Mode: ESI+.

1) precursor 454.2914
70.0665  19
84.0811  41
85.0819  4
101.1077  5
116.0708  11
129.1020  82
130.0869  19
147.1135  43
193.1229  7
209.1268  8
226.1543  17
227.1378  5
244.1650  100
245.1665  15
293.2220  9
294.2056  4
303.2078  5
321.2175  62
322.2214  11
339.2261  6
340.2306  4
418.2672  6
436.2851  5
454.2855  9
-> C23H40N3O6+; most likely C23H39N3O6 as [M+H]+. No structure assigned. Class: Carboxylic acids and derivatives. tR 4.3 min.
Peak assignments: 84.0811 = C5H10N+ | 101.1077 = C5H13N2+ | 116.0708 = C5H10NO2+ | 129.1020 = C6H13N2O+ | 130.0869 = C6H12NO2+ | 147.1135 = C6H15N2O2+ | 193.1229 = C12H17O2+ | 226.1543 = C11H20N3O2+ | 244.1650 = C11H22N3O3+ | 293.2220 = C17H29N2O2+ | 294.2056 = C17H28NO3+ | 321.2175 = C18H29N2O3+

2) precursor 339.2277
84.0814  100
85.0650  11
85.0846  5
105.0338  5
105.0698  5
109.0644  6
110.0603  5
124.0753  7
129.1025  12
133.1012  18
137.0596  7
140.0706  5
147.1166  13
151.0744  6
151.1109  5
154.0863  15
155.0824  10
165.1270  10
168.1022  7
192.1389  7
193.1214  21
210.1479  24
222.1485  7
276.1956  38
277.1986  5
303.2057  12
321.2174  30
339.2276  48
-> Composition C18H31N2O4+; not identified further. Class: Carboxylic acids and derivatives. tR 4.4 min.
Peak assignments: 84.0814 = C5H10N+ | 85.0650 = C5H9O+ | 105.0338 = C7H5O+ | 105.0698 = C8H9+ | 109.0644 = C7H9O+ | 110.0603 = C6H8NO+ | 124.0753 = C7H10NO+ | 129.1025 = C6H13N2O+ | 133.1012 = C10H13+ | 137.0596 = C8H9O2+ | 140.0706 = C7H10NO2+ | 147.1166 = C11H15+ | 151.0744 = C9H11O2+ | 151.1109 = C10H15O+ | 154.0863 = C8H12NO2+ | 155.0824 = C7H11N2O2+ | 165.1270 = C11H17O+ | 168.1022 = C9H14NO2+ | 192.1389 = C12H18NO+ | 193.1214 = C12H17O2+ | 210.1479 = C12H20NO2+ | 222.1485 = C13H20NO2+ | 276.1956 = C17H26NO2+ (loss of CH5NO2) | 303.2057 = C18H27N2O2+ (loss of 2 H2O) | 321.2174 = C18H29N2O3+ (loss of H2O) | 339.2276 = precursor

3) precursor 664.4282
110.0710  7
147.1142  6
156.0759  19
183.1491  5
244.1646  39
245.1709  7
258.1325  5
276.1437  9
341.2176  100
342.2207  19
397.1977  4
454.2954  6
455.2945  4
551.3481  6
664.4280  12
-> Unknown. tR 4.4 min.

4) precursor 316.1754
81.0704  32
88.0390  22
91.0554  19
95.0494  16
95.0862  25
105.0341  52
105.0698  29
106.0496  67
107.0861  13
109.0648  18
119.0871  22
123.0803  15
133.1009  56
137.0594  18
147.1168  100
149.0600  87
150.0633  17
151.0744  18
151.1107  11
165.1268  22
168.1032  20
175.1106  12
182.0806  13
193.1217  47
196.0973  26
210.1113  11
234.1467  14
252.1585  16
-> Composition C15H26NO6+; not identified further. tR 4.5 min.
Peak assignments: 81.0704 = C6H9+ | 88.0390 = C3H6NO2+ | 95.0494 = C6H7O+ | 95.0862 = C7H11+ | 105.0341 = C7H5O+ | 105.0698 = C8H9+ | 106.0496 = C3H8NO3+ | 107.0861 = C8H11+ | 109.0648 = C7H9O+ | 123.0803 = C8H11O+ | 133.1009 = C10H13+ | 137.0594 = C8H9O2+ | 147.1168 = C11H15+ | 149.0600 = C9H9O2+ | 151.0744 = C9H11O2+ | 151.1107 = C10H15O+ | 165.1268 = C11H17O+ | 182.0806 = C9H12NO3+ | 193.1217 = C12H17O2+ | 196.0973 = C10H14NO3+ | 252.1585 = C14H22NO3+ (loss of CH2O2 + H2O)

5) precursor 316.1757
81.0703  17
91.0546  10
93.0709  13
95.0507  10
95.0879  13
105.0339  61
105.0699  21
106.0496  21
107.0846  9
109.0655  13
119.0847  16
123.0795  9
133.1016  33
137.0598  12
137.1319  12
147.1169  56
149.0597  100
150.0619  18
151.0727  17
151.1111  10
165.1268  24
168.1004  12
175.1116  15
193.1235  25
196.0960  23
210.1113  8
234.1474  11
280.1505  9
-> Composition C15H26NO6+; not identified further. tR 4.5 min.
Peak assignments: 81.0703 = C6H9+ | 91.0546 = C7H7+ | 105.0339 = C7H5O+ | 105.0699 = C8H9+ | 106.0496 = C3H8NO3+ | 107.0846 = C8H11+ | 109.0655 = C7H9O+ | 119.0847 = C9H11+ | 123.0795 = C8H11O+ | 133.1016 = C10H13+ | 137.0598 = C8H9O2+ | 137.1319 = C10H17+ | 147.1169 = C11H15+ | 149.0597 = C9H9O2+ | 151.1111 = C10H15O+ | 165.1268 = C11H17O+ | 175.1116 = C12H15O+ | 196.0960 = C10H14NO3+

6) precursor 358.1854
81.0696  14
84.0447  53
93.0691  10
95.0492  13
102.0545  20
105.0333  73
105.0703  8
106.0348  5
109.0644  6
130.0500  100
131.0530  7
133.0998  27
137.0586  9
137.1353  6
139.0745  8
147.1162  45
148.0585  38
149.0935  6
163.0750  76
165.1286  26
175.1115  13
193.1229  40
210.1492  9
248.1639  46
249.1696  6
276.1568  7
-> Composition C17H28NO7+; not identified further. Class: Carboxylic acids and derivatives. tR 4.6 min.
Peak assignments: 81.0696 = C6H9+ | 84.0447 = C4H6NO+ | 93.0691 = C7H9+ | 95.0492 = C6H7O+ | 102.0545 = C4H8NO2+ | 105.0333 = C7H5O+ | 105.0703 = C8H9+ | 109.0644 = C7H9O+ | 130.0500 = C5H8NO3+ | 139.0745 = C8H11O2+ | 147.1162 = C11H15+ | 163.0750 = C10H11O2+ | 175.1115 = C12H15O+ | 193.1229 = C12H17O2+ | 210.1492 = C12H20NO2+ | 248.1639 = C15H22NO2+

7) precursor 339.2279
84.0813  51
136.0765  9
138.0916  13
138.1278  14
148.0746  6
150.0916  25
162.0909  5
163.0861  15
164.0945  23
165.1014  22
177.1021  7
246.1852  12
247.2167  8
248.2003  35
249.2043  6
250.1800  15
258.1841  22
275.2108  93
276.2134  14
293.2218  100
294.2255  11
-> C18H31N2O4+; most likely C18H30N2O4 as [M+H]+. No structure assigned. tR 4.6 min.
Peak assignments: 84.0813 = C5H10N+ | 136.0765 = C8H10NO+ | 138.0916 = C8H12NO+ | 138.1278 = C9H16N+ | 150.0916 = C9H12NO+ | 162.0909 = C10H12NO+ | 163.0861 = C9H11N2O+ | 164.0945 = C9H12N2O+• | 165.1014 = C9H13N2O+ | 177.1021 = C10H13N2O+ | 246.1852 = C16H24NO+ (loss of C2H7NO3) | 247.2167 = C16H27N2+ (loss of C2H4O4) | 248.2003 = C16H26NO+ (loss of C2H5NO3) | 250.1800 = C15H24NO2+ (loss of C3H7NO2) | 275.2108 = C17H27N2O+ (loss of CH2O2 + H2O) | 293.2218 = C17H29N2O2+ (loss of CH2O2)

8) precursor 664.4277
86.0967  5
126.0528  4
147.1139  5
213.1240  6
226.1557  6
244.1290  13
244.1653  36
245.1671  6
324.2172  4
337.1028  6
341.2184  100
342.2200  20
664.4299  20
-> Not annotated. tR 4.6 min.

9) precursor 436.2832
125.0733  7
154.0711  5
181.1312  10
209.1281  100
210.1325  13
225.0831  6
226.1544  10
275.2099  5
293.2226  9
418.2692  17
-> No annotation. tR 4.9 min.

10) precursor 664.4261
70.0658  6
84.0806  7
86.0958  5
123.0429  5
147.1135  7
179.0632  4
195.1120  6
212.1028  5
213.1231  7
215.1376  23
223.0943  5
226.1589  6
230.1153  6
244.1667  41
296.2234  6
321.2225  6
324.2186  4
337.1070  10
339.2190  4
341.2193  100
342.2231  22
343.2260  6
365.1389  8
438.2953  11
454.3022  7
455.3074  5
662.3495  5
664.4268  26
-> Unassigned. tR 4.9 min.

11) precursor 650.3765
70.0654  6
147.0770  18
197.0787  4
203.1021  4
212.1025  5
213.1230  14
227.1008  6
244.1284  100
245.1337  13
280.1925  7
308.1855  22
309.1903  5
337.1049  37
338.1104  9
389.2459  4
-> Unknown. tR 4.9 min.

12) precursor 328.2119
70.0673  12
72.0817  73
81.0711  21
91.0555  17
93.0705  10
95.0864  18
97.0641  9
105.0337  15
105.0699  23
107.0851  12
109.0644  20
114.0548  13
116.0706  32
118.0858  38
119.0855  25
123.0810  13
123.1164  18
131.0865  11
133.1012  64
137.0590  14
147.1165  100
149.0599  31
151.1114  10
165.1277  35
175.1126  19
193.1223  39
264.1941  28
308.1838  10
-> Composition C17H30NO5+; not identified further. Class: Carboxylic acids and derivatives. tR 5.1 min.
Peak assignments: 72.0817 = C4H10N+ | 93.0705 = C7H9+ | 95.0864 = C7H11+ | 97.0641 = C6H9O+ | 105.0337 = C7H5O+ | 105.0699 = C8H9+ | 107.0851 = C8H11+ | 109.0644 = C7H9O+ | 114.0548 = C5H8NO2+ | 116.0706 = C5H10NO2+ | 118.0858 = C5H12NO2+ | 119.0855 = C9H11+ | 123.0810 = C8H11O+ | 123.1164 = C9H15+ | 131.0865 = C10H11+ | 133.1012 = C10H13+ | 137.0590 = C8H9O2+ | 147.1165 = C11H15+ | 149.0599 = C9H9O2+ | 151.1114 = C10H15O+ | 165.1277 = C11H17O+ | 175.1126 = C12H15O+ | 193.1223 = C12H17O2+

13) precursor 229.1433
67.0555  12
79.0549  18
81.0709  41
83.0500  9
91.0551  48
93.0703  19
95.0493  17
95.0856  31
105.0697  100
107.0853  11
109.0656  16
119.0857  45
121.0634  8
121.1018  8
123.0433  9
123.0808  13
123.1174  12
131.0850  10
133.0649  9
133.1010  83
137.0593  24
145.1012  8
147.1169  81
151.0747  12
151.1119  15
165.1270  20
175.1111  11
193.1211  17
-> C12H21O4+; most likely C12H20O4 as [M+H]+. No structure assigned. tR 5.1 min.
Peak assignments: 79.0549 = C6H7+ | 83.0500 = C5H7O+ | 91.0551 = C7H7+ | 93.0703 = C7H9+ | 95.0493 = C6H7O+ | 95.0856 = C7H11+ | 105.0697 = C8H9+ | 107.0853 = C8H11+ | 109.0656 = C7H9O+ | 119.0857 = C9H11+ | 121.1018 = C9H13+ | 123.0433 = C7H7O2+ | 123.0808 = C8H11O+ | 123.1174 = C9H15+ | 131.0850 = C10H11+ (loss of C2H10O4) | 133.0649 = C9H9O+ (loss of C3H12O3) | 133.1010 = C10H13+ (loss of C2H8O4) | 145.1012 = C11H13+ (loss of CH8O4) | 147.1169 = C11H15+ (loss of CH6O4) | 151.0747 = C9H11O2+ (loss of C3H10O2) | 151.1119 = C10H15O+ (loss of C2H6O3) | 165.1270 = C11H17O+ (loss of CH2O2 + H2O) | 175.1111 = C12H15O+ (loss of 3 H2O)

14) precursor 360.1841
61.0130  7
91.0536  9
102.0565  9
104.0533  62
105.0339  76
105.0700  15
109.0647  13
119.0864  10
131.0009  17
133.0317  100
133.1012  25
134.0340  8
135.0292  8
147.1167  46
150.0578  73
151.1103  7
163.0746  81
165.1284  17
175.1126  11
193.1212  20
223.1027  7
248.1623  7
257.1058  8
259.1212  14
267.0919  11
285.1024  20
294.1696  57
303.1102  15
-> C17H30NO5S+; most likely C17H29NO5S as [M+H]+. No structure assigned. Class: Carboxylic acids and derivatives. tR 5.1 min.
Peak assignments: 91.0536 = C7H7+ | 104.0533 = C4H10NS+ | 105.0339 = C7H5O+ | 105.0700 = C8H9+ | 109.0647 = C7H9O+ | 119.0864 = C9H11+ | 133.0317 = C5H9O2S+ | 133.1012 = C10H13+ | 135.0292 = C4H7O5+ | 147.1167 = C11H15+ | 150.0578 = C5H12NO2S+ | 163.0746 = C10H11O2+ | 175.1126 = C12H15O+ | 285.1024 = C13H19NO4S+• | 294.1696 = C16H24NO4+ (loss of CH6OS)

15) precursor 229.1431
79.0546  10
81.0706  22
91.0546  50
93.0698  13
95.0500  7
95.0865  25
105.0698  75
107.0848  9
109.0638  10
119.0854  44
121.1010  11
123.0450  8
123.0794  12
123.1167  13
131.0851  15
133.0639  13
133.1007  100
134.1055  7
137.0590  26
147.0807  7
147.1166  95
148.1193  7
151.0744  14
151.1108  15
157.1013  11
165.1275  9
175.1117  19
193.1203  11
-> C12H21O4+; most likely C12H20O4 as [M+H]+. No structure assigned. tR 5.2 min.
Peak assignments: 79.0546 = C6H7+ | 81.0706 = C6H9+ | 91.0546 = C7H7+ | 93.0698 = C7H9+ | 95.0500 = C6H7O+ | 105.0698 = C8H9+ | 107.0848 = C8H11+ | 109.0638 = C7H9O+ | 119.0854 = C9H11+ | 121.1010 = C9H13+ | 123.0450 = C7H7O2+ | 123.0794 = C8H11O+ | 123.1167 = C9H15+ | 131.0851 = C10H11+ (loss of C2H10O4) | 133.0639 = C9H9O+ (loss of C3H12O3) | 133.1007 = C10H13+ (loss of C2H8O4) | 147.0807 = C10H11O+ (loss of C2H10O3) | 147.1166 = C11H15+ (loss of CH6O4) | 151.0744 = C9H11O2+ (loss of C3H10O2) | 151.1108 = C10H15O+ (loss of C2H6O3) | 157.1013 = C12H13+ (loss of H8O4) | 165.1275 = C11H17O+ (loss of CH2O2 + H2O) | 175.1117 = C12H15O+ (loss of 3 H2O)

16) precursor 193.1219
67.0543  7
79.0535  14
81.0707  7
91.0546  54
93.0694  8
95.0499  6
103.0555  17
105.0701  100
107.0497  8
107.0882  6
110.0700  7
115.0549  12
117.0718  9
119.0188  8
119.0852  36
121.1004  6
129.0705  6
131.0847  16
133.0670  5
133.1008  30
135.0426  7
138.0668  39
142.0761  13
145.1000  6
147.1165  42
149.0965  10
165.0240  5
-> Composition C12H17O2+; not identified further. Possibly formed in the source. tR 5.2 min.
Peak assignments: 67.0543 = C5H7+ | 79.0535 = C6H7+ | 81.0707 = C6H9+ | 91.0546 = C7H7+ | 93.0694 = C7H9+ | 95.0499 = C6H7O+ (loss of C6H10O) | 105.0701 = C8H9+ (loss of C4H8O2) | 107.0497 = C7H7O+ (loss of C5H10O) | 115.0549 = C9H7+ (loss of C3H10O2) | 119.0852 = C9H11+ (loss of C3H6O2) | 121.1004 = C9H13+ (loss of C3H4O2) | 129.0705 = C10H9+ (loss of C2H8O2) | 131.0847 = C10H11+ (loss of C2H6O2) | 133.1008 = C10H13+ (loss of C2H4O2) | 138.0668 = C8H10O2+• | 147.1165 = C11H15+ (loss of CH2O2) | 149.0965 = C10H13O+ (loss of C2H4O)

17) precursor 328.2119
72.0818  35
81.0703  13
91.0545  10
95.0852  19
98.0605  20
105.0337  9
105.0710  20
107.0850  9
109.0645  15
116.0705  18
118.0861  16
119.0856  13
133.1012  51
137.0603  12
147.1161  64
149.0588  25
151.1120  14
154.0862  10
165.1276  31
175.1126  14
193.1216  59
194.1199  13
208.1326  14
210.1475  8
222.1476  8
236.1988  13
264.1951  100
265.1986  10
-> Composition C17H30NO5+; not identified further. Class: Carboxylic acids and derivatives. tR 5.2 min.
Peak assignments: 81.0703 = C6H9+ | 91.0545 = C7H7+ | 95.0852 = C7H11+ | 98.0605 = C5H8NO+ | 105.0337 = C7H5O+ | 107.0850 = C8H11+ | 109.0645 = C7H9O+ | 116.0705 = C5H10NO2+ | 118.0861 = C5H12NO2+ | 119.0856 = C9H11+ | 133.1012 = C10H13+ | 137.0603 = C8H9O2+ | 147.1161 = C11H15+ | 149.0588 = C9H9O2+ | 151.1120 = C10H15O+ | 154.0862 = C8H12NO2+ | 165.1276 = C11H17O+ | 175.1126 = C12H15O+ | 193.1216 = C12H17O2+ | 208.1326 = C12H18NO2+ | 264.1951 = C16H26NO2+ (loss of CH2O2 + H2O)

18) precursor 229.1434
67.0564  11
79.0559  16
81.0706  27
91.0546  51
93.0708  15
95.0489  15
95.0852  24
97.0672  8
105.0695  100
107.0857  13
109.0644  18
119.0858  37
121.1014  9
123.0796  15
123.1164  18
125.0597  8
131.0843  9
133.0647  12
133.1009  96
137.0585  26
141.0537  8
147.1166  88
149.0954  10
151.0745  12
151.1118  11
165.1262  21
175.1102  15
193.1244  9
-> C12H21O4+; most likely C12H20O4 as [M+H]+. No structure assigned. tR 5.2 min.
Peak assignments: 81.0706 = C6H9+ | 91.0546 = C7H7+ | 93.0708 = C7H9+ | 95.0489 = C6H7O+ | 95.0852 = C7H11+ | 105.0695 = C8H9+ | 107.0857 = C8H11+ | 109.0644 = C7H9O+ | 119.0858 = C9H11+ | 121.1014 = C9H13+ | 123.0796 = C8H11O+ | 123.1164 = C9H15+ | 125.0597 = C7H9O2+ | 133.0647 = C9H9O+ (loss of C3H12O3) | 133.1009 = C10H13+ (loss of C2H8O4) | 141.0537 = C7H9O3+ (loss of C5H12O) | 147.1166 = C11H15+ (loss of CH6O4) | 149.0954 = C10H13O+ (loss of C2H8O3) | 151.0745 = C9H11O2+ (loss of C3H10O2) | 151.1118 = C10H15O+ (loss of C2H6O3)

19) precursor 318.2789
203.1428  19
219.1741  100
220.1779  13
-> Composition C21H36NO+; not identified further. tR 5.3 min.
Peak assignments: 203.1428 = C14H19O+ | 219.1741 = C15H23O+ (loss of C6H13N)

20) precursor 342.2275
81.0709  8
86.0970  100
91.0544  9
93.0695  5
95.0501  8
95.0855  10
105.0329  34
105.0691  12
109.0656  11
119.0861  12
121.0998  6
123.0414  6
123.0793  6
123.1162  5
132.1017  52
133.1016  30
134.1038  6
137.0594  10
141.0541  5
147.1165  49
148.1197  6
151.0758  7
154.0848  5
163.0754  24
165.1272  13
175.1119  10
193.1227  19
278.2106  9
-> C18H32NO5+; most likely C18H31NO5 as [M+H]+. No structure assigned. Class: Carboxylic acids and derivatives. tR 5.3 min.
Peak assignments: 86.0970 = C5H12N+ | 91.0544 = C7H7+ | 93.0695 = C7H9+ | 95.0855 = C7H11+ | 105.0329 = C7H5O+ | 105.0691 = C8H9+ | 109.0656 = C7H9O+ | 119.0861 = C9H11+ | 123.1162 = C9H15+ | 132.1017 = C6H14NO2+ | 133.1016 = C10H13+ | 137.0594 = C8H9O2+ | 141.0541 = C7H9O3+ | 147.1165 = C11H15+ | 151.0758 = C9H11O2+ | 163.0754 = C10H11O2+ | 165.1272 = C11H17O+ | 175.1119 = C12H15O+ | 193.1227 = C12H17O2+ | 278.2106 = C17H28NO2+ (loss of CH2O2 + H2O)

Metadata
Source: Homo sapiens
Acquired on: maXis
Run details: method: C18 RP-UHPLC, positive mode, Bruker maXis; clinical group: preterm infant; material: milk feed
Dataset: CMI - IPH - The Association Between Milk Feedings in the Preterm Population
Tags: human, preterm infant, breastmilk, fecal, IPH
